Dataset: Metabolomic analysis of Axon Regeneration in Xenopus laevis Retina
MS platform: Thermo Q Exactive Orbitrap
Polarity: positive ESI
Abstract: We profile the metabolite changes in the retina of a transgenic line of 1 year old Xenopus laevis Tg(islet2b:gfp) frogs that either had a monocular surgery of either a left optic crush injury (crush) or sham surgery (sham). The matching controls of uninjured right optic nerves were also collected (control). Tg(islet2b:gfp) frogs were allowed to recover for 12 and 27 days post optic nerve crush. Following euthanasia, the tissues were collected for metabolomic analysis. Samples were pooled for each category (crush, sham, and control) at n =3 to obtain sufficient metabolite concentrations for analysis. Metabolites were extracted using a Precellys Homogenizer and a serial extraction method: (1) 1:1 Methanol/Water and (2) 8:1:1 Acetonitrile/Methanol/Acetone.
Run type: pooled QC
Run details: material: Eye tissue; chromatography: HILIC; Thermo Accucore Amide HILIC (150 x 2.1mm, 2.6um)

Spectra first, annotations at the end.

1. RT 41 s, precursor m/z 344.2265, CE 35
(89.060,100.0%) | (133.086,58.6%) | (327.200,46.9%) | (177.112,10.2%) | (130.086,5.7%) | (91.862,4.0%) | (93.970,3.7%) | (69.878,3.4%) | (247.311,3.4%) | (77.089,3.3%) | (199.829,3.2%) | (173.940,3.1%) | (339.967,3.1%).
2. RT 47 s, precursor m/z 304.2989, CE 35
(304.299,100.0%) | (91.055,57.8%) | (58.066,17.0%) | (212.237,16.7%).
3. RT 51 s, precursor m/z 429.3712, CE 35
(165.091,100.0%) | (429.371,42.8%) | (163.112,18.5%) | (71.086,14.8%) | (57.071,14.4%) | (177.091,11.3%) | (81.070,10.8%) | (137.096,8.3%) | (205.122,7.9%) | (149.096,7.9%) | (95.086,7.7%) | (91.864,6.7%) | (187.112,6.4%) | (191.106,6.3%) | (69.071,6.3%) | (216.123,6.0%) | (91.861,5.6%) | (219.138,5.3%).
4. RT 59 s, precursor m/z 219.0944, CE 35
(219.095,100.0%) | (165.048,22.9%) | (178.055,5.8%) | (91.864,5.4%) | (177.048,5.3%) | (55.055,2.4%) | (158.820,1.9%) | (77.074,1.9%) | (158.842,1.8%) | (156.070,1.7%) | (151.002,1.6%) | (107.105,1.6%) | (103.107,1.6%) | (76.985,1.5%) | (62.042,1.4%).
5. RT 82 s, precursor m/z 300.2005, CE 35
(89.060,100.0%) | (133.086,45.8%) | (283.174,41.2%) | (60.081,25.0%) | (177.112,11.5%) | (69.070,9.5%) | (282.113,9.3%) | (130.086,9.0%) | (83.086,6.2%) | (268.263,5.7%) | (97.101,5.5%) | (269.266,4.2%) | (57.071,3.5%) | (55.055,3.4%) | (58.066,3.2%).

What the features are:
1 (344.2265): Best structure, with high confidence: heptaethylene glycol, OCCOCCOCCOCCOCCOCCOCCO (C14H30O8, [M+NH4]+).
Assigned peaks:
89.060 C4H9O2+ (piece *CCOCCO)
133.086 C6H13O3+ (piece *CCOCCOCCO)
177.112 C8H17O4+ (piece *CCOCCOCCOCCO)
Structure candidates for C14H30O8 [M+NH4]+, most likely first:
heptaethylene glycol, OCCOCCOCCOCCOCCOCCOCCO, p=0.94
not listed, p=0.06
2 (304.2989): [M]+ of C21H38N: Benzododecinium, CCCCCCCCCCCC[N+](C)(C)Cc1ccccc1, or an isomer much like it. (p = 0.97).
Assigned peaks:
58.066 C3H8N+
91.055 C7H7+
212.237 C14H30N+
304.299 C21H38N+ precursor
Structure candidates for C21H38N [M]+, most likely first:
Benzododecinium, CCCCCCCCCCCC[N+](C)(C)Cc1ccccc1, p=0.97
not listed, p=0.03
3 (429.3712): Composition C29H49O2+; not identified further.
Assigned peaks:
57.071 C4H9+
69.071 C5H9+
71.086 C5H11+
81.070 C6H9+
95.086 C7H11+
137.096 C9H13O+
149.096 C10H13O+
163.112 C11H15O+
165.091 C10H13O2+
177.091 C11H13O2+
187.112 C13H15O+
191.106 C12H15O2+
205.122 C13H17O2+
219.138 C14H19O2+
429.371 C29H49O2+ precursor
Structure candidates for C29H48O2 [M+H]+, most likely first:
Cc1c(C)c2c(c(C)c1O)CCC(C)(C=CCC(C)CCCC(C)CCCC(C)C)O2, p=0.26
not listed, p=0.74
4 (219.0944): No confident match or formula.
5 (300.2005): Composition C12H30NO7+; not identified further. (p = 1.00).
Assigned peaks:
69.070 C5H9+
83.086 C6H11+
89.060 C4H9O2+
97.101 C7H13+
133.086 C6H13O3+
